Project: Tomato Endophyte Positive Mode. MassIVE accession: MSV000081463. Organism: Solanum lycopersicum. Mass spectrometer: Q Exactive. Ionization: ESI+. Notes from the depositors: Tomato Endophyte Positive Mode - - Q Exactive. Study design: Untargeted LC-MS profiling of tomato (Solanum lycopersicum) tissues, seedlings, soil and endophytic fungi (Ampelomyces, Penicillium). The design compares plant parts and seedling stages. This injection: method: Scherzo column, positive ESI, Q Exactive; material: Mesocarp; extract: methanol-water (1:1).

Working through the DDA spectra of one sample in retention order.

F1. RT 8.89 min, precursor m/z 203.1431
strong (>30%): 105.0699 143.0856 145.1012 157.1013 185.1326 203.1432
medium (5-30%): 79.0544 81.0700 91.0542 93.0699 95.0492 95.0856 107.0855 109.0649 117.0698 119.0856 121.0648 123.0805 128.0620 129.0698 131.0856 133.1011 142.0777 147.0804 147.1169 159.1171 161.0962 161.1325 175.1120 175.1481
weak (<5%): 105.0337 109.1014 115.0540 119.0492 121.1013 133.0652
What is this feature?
Ion formula C14H19O+; adduct and structure open.
Assigned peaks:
  203.1432 C14H19O+ precursor
  185.1326 C14H17+ (loss of H2O)
  175.1481 C13H19+ (loss of CO)
  175.1120 C12H15O+ (loss of C2H4)
  161.1325 C12H17+ (loss of C2H2O)
  161.0962 C11H13O+ (loss of C3H6)
  159.1171 C12H15+ (loss of C2H4O)
  157.1013 C12H13+ (loss of C2H6O)
  147.1169 C11H15+ (loss of C3H4O)
  147.0804 C10H11O+ (loss of C4H8)
  145.1012 C11H13+ (loss of C3H6O)
  143.0856 C11H11+ (loss of C3H8O)
  142.0777 C11H10+•
  133.1011 C10H13+ (loss of C4H6O)
  131.0856 C10H11+ (loss of C4H8O)
  129.0698 C10H9+ (loss of C4H10O)
  128.0620 C10H8+•
  123.0805 C8H11O+ (loss of C6H8)
  121.1013 C9H13+ (loss of C5H6O)
  121.0648 C8H9O+ (loss of C6H10)
  119.0856 C9H11+ (loss of C5H8O)
  117.0698 C9H9+ (loss of C5H10O)
  109.1014 C8H13+ (loss of C6H6O)
  109.0649 C7H9O+ (loss of C7H10)
  107.0855 C8H11+ (loss of C6H8O)
  105.0699 C8H9+ (loss of C6H10O)
  95.0856 C7H11+ (loss of C7H8O)
  95.0492 C6H7O+ (loss of C8H12)
  93.0699 C7H9+ (loss of C7H10O)
  91.0542 C7H7+ (loss of C7H12O)
  81.0700 C6H9+ (loss of C8H10O)
  79.0544 C6H7+ (loss of C8H12O)

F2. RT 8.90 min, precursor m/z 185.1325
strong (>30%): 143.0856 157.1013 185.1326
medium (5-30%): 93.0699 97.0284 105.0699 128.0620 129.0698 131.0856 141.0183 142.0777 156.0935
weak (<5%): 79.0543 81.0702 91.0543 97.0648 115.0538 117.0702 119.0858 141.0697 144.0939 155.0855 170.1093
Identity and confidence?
Ion formula C14H17+; adduct and structure open.
Assigned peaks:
  185.1326 C14H17+ precursor
  157.1013 C12H13+ (loss of C2H4)
  143.0856 C11H11+ (loss of C3H6)
  142.0777 C11H10+•
  131.0856 C10H11+ (loss of C4H6)
  129.0698 C10H9+ (loss of C4H8)
  128.0620 C10H8+•
  105.0699 C8H9+ (loss of C6H8)
  93.0699 C7H9+ (loss of C7H8)
  91.0543 C7H7+ (loss of C7H10)

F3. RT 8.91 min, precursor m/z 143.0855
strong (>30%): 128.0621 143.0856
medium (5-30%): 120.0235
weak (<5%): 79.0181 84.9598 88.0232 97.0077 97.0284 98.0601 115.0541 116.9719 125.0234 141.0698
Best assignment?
Ion formula C11H11+; adduct and structure open. Possibly formed in the source.
Assigned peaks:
  143.0856 C11H11+ precursor
  128.0621 C10H8+•
  115.0541 C9H7+ (loss of C2H4)

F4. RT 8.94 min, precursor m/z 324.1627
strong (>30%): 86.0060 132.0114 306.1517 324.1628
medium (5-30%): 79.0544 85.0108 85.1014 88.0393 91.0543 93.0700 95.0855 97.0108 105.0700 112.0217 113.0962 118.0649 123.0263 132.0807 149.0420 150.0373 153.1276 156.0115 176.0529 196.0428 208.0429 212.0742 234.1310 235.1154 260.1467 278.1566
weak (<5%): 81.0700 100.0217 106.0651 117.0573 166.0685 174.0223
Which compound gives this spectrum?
C17H26NO3S+; most likely C17H25NO3S as [M+H]+. No structure assigned.
Candidates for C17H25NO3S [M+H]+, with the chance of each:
  CCCCCCC(=O)C=CC=CC=CC1NC(C(=O)O)CS1 (in silico): 0.14
  other: 0.86
Assigned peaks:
  324.1628 C17H26NO3S+ precursor
  306.1517 C17H24NO2S+ (loss of H2O)
  278.1566 C16H24NOS+ (loss of CH2O2)
  260.1467 C16H22NS+ (loss of CH2O2 + H2O)
  235.1154 C14H19OS+ (loss of C3H7NO2)
  234.1310 C14H20NS+ (loss of C3H6O3)
  212.0742 C10H14NO2S+ (loss of C7H12O)
  208.0429 C10H10NO2S+ (loss of C7H16O)
  196.0428 C9H10NO2S+ (loss of C8H16O)
  176.0529 C10H10NS+ (loss of C7H16O3)
  174.0223 C6H8NO3S+ (loss of C11H18)
  166.0685 C9H12NS+ (loss of C8H14O3)
  156.0115 C6H6NO2S+ (loss of C11H20O)
  153.1276 C10H17O+ (loss of C7H9NO2S)
  150.0373 C8H8NS+ (loss of C9H18O3)
  149.0420 C9H9S+ (loss of C8H17NO3)
  132.0807 C9H10N+ (loss of C8H16O3S)
  132.0114 C4H6NO2S+ (loss of C13H20O)
  123.0263 C7H7S+
  118.0649 C8H8N+
  113.0962 C7H13O+
  112.0217 C5H6NS+
  106.0651 C7H8N+
  105.0700 C8H9+
  100.0217 C4H6NS+
  97.0108 C5H5S+
  95.0855 C7H11+
  93.0700 C7H9+
  91.0543 C7H7+
  88.0393 C3H6NO2+
  86.0060 C3H4NS+
  85.1014 C6H13+
  85.0108 C4H5S+
  81.0700 C6H9+
  79.0544 C6H7+

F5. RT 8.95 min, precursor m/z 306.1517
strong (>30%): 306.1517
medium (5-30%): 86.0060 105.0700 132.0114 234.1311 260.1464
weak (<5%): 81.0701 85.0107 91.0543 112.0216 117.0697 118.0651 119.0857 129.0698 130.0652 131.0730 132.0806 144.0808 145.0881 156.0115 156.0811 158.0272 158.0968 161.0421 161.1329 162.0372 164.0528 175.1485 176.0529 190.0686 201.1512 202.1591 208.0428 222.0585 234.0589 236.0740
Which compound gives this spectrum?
Ion formula C17H24NO2S+; adduct and structure open. This ion alone may not settle the call.
Assigned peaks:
  306.1517 C17H24NO2S+ precursor
  260.1464 C16H22NS+ (loss of CH2O2)
  236.0740 C12H14NO2S+ (loss of C5H10)
  234.1311 C14H20NS+ (loss of C3H4O2)
  234.0589 C12H12NO2S+ (loss of C5H12)
  222.0585 C11H12NO2S+ (loss of C6H12)
  208.0428 C10H10NO2S+ (loss of C7H14)
  202.1591 C14H20N+ (loss of C3H4O2S)
  190.0686 C11H12NS+ (loss of C6H12O2)
  176.0529 C10H10NS+ (loss of C7H14O2)
  175.1485 C13H19+ (loss of C4H5NO2S)
  164.0528 C9H10NS+ (loss of C8H14O2)
  162.0372 C9H8NS+ (loss of C8H16O2)
  161.1329 C12H17+ (loss of C5H7NO2S)
  161.0421 C10H9S+ (loss of C7H15NO2)
  158.0968 C11H12N+ (loss of C6H12O2S)
  158.0272 C6H8NO2S+ (loss of C11H16)
  156.0811 C11H10N+ (loss of C6H14O2S)
  156.0115 C6H6NO2S+ (loss of C11H18)
  144.0808 C10H10N+ (loss of C7H14O2S)
  132.0806 C9H10N+ (loss of C8H14O2S)
  132.0114 C4H6NO2S+ (loss of C13H18)
  130.0652 C9H8N+ (loss of C8H16O2S)
  129.0698 C10H9+ (loss of C7H15NO2S)
  119.0857 C9H11+ (loss of C8H13NO2S)
  118.0651 C8H8N+ (loss of C9H16O2S)
  117.0697 C9H9+ (loss of C8H15NO2S)
  112.0216 C5H6NS+ (loss of C12H18O2)
  105.0700 C8H9+
  91.0543 C7H7+
  86.0060 C3H4NS+
  85.0107 C4H5S+
  81.0701 C6H9+

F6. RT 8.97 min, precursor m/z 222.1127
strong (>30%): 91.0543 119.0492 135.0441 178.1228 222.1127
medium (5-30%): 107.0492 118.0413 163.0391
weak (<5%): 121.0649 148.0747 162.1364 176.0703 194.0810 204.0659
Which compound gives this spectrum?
Ion formula C12H16NO3+; adduct and structure open.
Assigned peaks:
  222.1127 C12H16NO3+ precursor
  178.1228 C11H16NO+ (loss of CO2)
  176.0703 C10H10NO2+ (loss of C2H6O)
  163.0391 C9H7O3+ (loss of C3H9N)
  135.0441 C8H7O2+ (loss of C4H9NO)
  119.0492 C8H7O+ (loss of C4H9NO2)
  118.0413 C8H6O+•
  107.0492 C7H7O+ (loss of C5H9NO2)
  91.0543 C7H7+ (loss of C5H9NO3)

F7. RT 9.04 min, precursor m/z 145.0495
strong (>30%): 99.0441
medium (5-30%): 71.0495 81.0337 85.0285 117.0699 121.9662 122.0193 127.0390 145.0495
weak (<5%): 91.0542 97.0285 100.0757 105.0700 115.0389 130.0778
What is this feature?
Ion formula C6H9O4+; adduct and structure open.
Assigned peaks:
  145.0495 C6H9O4+ precursor
  127.0390 C6H7O3+ (loss of H2O)
  99.0441 C5H7O2+ (loss of CH2O2)
  85.0285 C4H5O2+ (loss of C2H4O2)
  81.0337 C5H5O+ (loss of CH2O2 + H2O)
  71.0495 C4H7O+ (loss of C2H2O3)

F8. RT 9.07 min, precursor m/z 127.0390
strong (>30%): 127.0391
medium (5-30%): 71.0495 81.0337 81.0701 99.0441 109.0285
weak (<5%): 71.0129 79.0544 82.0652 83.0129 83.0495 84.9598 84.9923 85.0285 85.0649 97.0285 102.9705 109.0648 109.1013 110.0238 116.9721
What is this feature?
Ion formula C6H7O3+; adduct and structure open.
Assigned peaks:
  127.0391 C6H7O3+ precursor
  109.0285 C6H5O2+ (loss of H2O)
  99.0441 C5H7O2+ (loss of CO)
  97.0285 C5H5O2+ (loss of CH2O)
  85.0285 C4H5O2+ (loss of C2H2O)
  84.9923 C3HO3+ (loss of C3H6)
  83.0495 C5H7O+ (loss of CO2)
  81.0337 C5H5O+ (loss of CH2O2)
  71.0495 C4H7O+ (loss of C2O2)

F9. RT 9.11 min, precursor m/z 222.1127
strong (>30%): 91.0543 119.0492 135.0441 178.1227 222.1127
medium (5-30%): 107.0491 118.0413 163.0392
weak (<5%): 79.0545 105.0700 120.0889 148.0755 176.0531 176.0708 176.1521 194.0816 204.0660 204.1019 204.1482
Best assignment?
Ion formula C12H16NO3+; adduct and structure open.
Assigned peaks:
  222.1127 C12H16NO3+ precursor
  178.1227 C11H16NO+ (loss of CO2)
  176.0708 C10H10NO2+ (loss of C2H6O)
  163.0392 C9H7O3+ (loss of C3H9N)
  135.0441 C8H7O2+ (loss of C4H9NO)
  119.0492 C8H7O+ (loss of C4H9NO2)
  118.0413 C8H6O+•
  107.0491 C7H7O+ (loss of C5H9NO2)
  91.0543 C7H7+ (loss of C5H9NO3)

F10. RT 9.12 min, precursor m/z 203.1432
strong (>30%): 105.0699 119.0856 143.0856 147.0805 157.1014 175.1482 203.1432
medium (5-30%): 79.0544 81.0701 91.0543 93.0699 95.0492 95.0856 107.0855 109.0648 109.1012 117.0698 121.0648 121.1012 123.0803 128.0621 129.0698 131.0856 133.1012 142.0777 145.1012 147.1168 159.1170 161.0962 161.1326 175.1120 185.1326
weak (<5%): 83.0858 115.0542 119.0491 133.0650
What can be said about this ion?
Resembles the [M+H-H2O]+ spectrum of 8a-methyl-3,5-dimethylidene-dodecahydronaphtho[2,3-b]furan-2-one (C=C1C(=O)OC2CC3(C)CCCC(=C)C3CC12, m/z 215.1430); the precursor differs by -C. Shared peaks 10, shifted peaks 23. That gives C14H19O+. Treat the relationship as a lead only.
Assigned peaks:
  203.1432 C14H19O+ precursor
  185.1326 C14H17+ (loss of H2O)
  175.1482 C13H19+ (loss of CO)
  175.1120 C12H15O+ (loss of C2H4)
  161.1326 C12H17+ (loss of C2H2O)
  161.0962 C11H13O+ (loss of C3H6)
  159.1170 C12H15+ (loss of C2H4O)
  157.1014 C12H13+ (loss of C2H6O)
  147.1168 C11H15+ (loss of C3H4O)
  147.0805 C10H11O+ (loss of C4H8)
  145.1012 C11H13+ (loss of C3H6O)
  143.0856 C11H11+ (loss of C3H8O)
  142.0777 C11H10+•
  133.1012 C10H13+ (loss of C4H6O)
  133.0650 C9H9O+ (loss of C5H10)
  131.0856 C10H11+ (loss of C4H8O)
  129.0698 C10H9+ (loss of C4H10O)
  128.0621 C10H8+•
  123.0803 C8H11O+ (loss of C6H8)
  121.1012 C9H13+ (loss of C5H6O)
  121.0648 C8H9O+ (loss of C6H10)
  119.0856 C9H11+ (loss of C5H8O)
  117.0698 C9H9+ (loss of C5H10O)
  109.0648 C7H9O+ (loss of C7H10)
  107.0855 C8H11+ (loss of C6H8O)
  105.0699 C8H9+ (loss of C6H10O)
  95.0856 C7H11+ (loss of C7H8O)
  93.0699 C7H9+ (loss of C7H10O)
  91.0543 C7H7+ (loss of C7H12O)
  83.0858 C6H11+ (loss of C8H8O)
  81.0701 C6H9+ (loss of C8H10O)
  79.0544 C6H7+ (loss of C8H12O)

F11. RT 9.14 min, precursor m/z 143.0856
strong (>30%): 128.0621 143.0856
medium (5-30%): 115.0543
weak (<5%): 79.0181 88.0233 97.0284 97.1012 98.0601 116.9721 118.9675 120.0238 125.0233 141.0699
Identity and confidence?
Ion formula C11H11+; adduct and structure open.
Assigned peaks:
  143.0856 C11H11+ precursor
  128.0621 C10H8+•
  115.0543 C9H7+ (loss of C2H4)

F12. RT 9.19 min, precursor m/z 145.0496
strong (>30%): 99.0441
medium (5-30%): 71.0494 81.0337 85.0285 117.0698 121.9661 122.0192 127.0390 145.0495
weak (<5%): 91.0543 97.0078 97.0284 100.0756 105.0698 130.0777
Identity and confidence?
Ion formula C6H9O4+; adduct and structure open.
Assigned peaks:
  145.0495 C6H9O4+ precursor
  127.0390 C6H7O3+ (loss of H2O)
  99.0441 C5H7O2+ (loss of CH2O2)
  85.0285 C4H5O2+ (loss of C2H4O2)
  81.0337 C5H5O+ (loss of CH2O2 + H2O)
  71.0494 C4H7O+ (loss of C2H2O3)

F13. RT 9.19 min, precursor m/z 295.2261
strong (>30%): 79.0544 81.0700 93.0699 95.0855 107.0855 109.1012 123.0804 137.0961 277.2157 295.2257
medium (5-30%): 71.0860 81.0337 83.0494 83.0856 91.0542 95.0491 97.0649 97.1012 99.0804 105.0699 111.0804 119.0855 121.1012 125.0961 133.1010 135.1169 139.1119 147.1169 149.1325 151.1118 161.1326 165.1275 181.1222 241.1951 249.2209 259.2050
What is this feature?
Ion formula C18H31O3+; adduct and structure open.
Assigned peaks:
  295.2257 C18H31O3+ precursor
  277.2157 C18H29O2+ (loss of H2O)
  259.2050 C18H27O+ (loss of 2 H2O)
  249.2209 C17H29O+ (loss of CH2O2)
  241.1951 C18H25+ (loss of 3 H2O)
  181.1222 C11H17O2+ (loss of C7H14O)
  165.1275 C11H17O+ (loss of C7H14O2)
  161.1326 C12H17+ (loss of C6H14O3)
  151.1118 C10H15O+ (loss of C8H16O2)
  149.1325 C11H17+ (loss of C7H14O3)
  147.1169 C11H15+ (loss of C7H16O3)
  139.1119 C9H15O+ (loss of C9H16O2)
  137.0961 C9H13O+ (loss of C9H18O2)
  135.1169 C10H15+ (loss of C8H16O3)
  133.1010 C10H13+ (loss of C8H18O3)
  125.0961 C8H13O+ (loss of C10H18O2)
  123.0804 C8H11O+ (loss of C10H20O2)
  121.1012 C9H13+ (loss of C9H18O3)
  119.0855 C9H11+ (loss of C9H20O3)
  111.0804 C7H11O+ (loss of C11H20O2)
  109.1012 C8H13+ (loss of C10H18O3)
  107.0855 C8H11+ (loss of C10H20O3)
  105.0699 C8H9+ (loss of C10H22O3)
  99.0804 C6H11O+ (loss of C12H20O2)
  97.1012 C7H13+ (loss of C11H18O3)
  97.0649 C6H9O+ (loss of C12H22O2)
  95.0855 C7H11+
  95.0491 C6H7O+
  93.0699 C7H9+
  91.0542 C7H7+
  83.0856 C6H11+
  83.0494 C5H7O+
  81.0700 C6H9+
  81.0337 C5H5O+
  79.0544 C6H7+
  71.0860 C5H11+

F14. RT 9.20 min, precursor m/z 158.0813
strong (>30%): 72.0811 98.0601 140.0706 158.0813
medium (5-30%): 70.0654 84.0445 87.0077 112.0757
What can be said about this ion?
Ion formula C7H12NO3+; adduct and structure open. Possibly formed in the source.
Assigned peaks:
  158.0813 C7H12NO3+ precursor
  140.0706 C7H10NO2+ (loss of H2O)
  112.0757 C6H10NO+ (loss of CH2O2)
  98.0601 C5H8NO+ (loss of C2H4O2)
  87.0077 C3H3O3+ (loss of C4H9N)
  84.0445 C4H6NO+ (loss of C3H6O2)
  72.0811 C4H10N+ (loss of C3H2O3)
  70.0654 C4H8N+ (loss of C3H4O3)

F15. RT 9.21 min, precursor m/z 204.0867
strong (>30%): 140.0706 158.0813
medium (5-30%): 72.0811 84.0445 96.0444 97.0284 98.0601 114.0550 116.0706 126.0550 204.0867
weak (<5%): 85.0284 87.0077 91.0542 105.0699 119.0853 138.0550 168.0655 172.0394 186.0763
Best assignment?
C8H14NO5+; most likely C8H13NO5 as [M+H]+. No structure assigned. Class: Carboxylic acids and derivatives.
Candidates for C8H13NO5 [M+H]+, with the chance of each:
  2-[(2-carboxyacetyl)amino]-3-methylbutanoic acid, CC(C)C(NC(=O)CC(=O)O)C(=O)O: 0.50
  other: 0.50
Assigned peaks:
  204.0867 C8H14NO5+ precursor
  158.0813 C7H12NO3+ (loss of CH2O2)
  140.0706 C7H10NO2+ (loss of CH2O2 + H2O)
  126.0550 C6H8NO2+ (loss of C2H6O3)
  116.0706 C5H10NO2+ (loss of C3H4O3)
  114.0550 C5H8NO2+ (loss of C3H6O3)
  98.0601 C5H8NO+ (loss of C3H6O4)
  97.0284 C5H5O2+ (loss of C3H9NO3)
  96.0444 C5H6NO+ (loss of C3H8O4)
  84.0445 C4H6NO+ (loss of C4H8O4)
  72.0811 C4H10N+ (loss of C4H4O5)

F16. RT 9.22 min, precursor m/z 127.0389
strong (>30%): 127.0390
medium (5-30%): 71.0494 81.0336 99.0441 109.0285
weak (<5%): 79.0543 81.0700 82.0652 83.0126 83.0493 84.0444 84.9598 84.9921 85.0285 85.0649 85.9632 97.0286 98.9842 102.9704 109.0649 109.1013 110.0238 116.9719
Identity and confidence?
Ion formula C6H7O3+; adduct and structure open.
Assigned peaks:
  127.0390 C6H7O3+ precursor
  109.0285 C6H5O2+ (loss of H2O)
  99.0441 C5H7O2+ (loss of CO)
  97.0286 C5H5O2+ (loss of CH2O)
  85.0285 C4H5O2+ (loss of C2H2O)
  84.9921 C3HO3+ (loss of C3H6)
  83.0493 C5H7O+ (loss of CO2)
  83.0126 C4H3O2+ (loss of C2H4O)
  81.0336 C5H5O+ (loss of CH2O2)
  71.0494 C4H7O+ (loss of C2O2)

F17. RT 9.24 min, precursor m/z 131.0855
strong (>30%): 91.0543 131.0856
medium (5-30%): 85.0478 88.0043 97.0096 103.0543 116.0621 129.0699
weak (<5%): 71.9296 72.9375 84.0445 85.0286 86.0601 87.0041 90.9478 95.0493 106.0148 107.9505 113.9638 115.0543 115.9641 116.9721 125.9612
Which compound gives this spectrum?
Ion formula C10H11+; adduct and structure open.
Assigned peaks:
  131.0856 C10H11+ precursor
  116.0621 C9H8+•
  115.0543 C9H7+ (loss of CH4)
  103.0543 C8H7+ (loss of C2H4)
  91.0543 C7H7+ (loss of C3H4)

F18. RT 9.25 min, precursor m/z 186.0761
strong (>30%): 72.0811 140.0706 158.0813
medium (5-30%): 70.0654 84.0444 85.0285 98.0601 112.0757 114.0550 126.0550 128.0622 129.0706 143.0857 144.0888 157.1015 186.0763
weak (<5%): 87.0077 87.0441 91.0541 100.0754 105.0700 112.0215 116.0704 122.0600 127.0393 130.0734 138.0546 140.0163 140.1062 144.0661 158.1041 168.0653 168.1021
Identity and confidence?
Ion formula C8H12NO4+; adduct and structure open.
Candidates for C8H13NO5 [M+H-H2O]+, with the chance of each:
  2-[(2-carboxyacetyl)amino]-3-methylbutanoic acid, CC(C)C(NC(=O)CC(=O)O)C(=O)O: 0.20
  other: 0.80
Assigned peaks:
  186.0763 C8H12NO4+ precursor
  158.0813 C7H12NO3+ (loss of CO)
  140.0706 C7H10NO2+ (loss of CH2O2)
  126.0550 C6H8NO2+ (loss of C2H4O2)
  122.0600 C7H8NO+ (loss of CH2O2 + H2O)
  116.0704 C5H10NO2+ (loss of C3H2O2)
  114.0550 C5H8NO2+ (loss of C3H4O2)
  112.0757 C6H10NO+ (loss of C2H2O3)
  98.0601 C5H8NO+ (loss of C3H4O3)
  87.0441 C4H7O2+ (loss of C4H5NO2)
  87.0077 C3H3O3+ (loss of C5H9NO)
  85.0285 C4H5O2+ (loss of C4H7NO2)
  84.0444 C4H6NO+ (loss of C4H6O3)
  72.0811 C4H10N+ (loss of C4H2O4)
  70.0654 C4H8N+ (loss of C4H4O4)
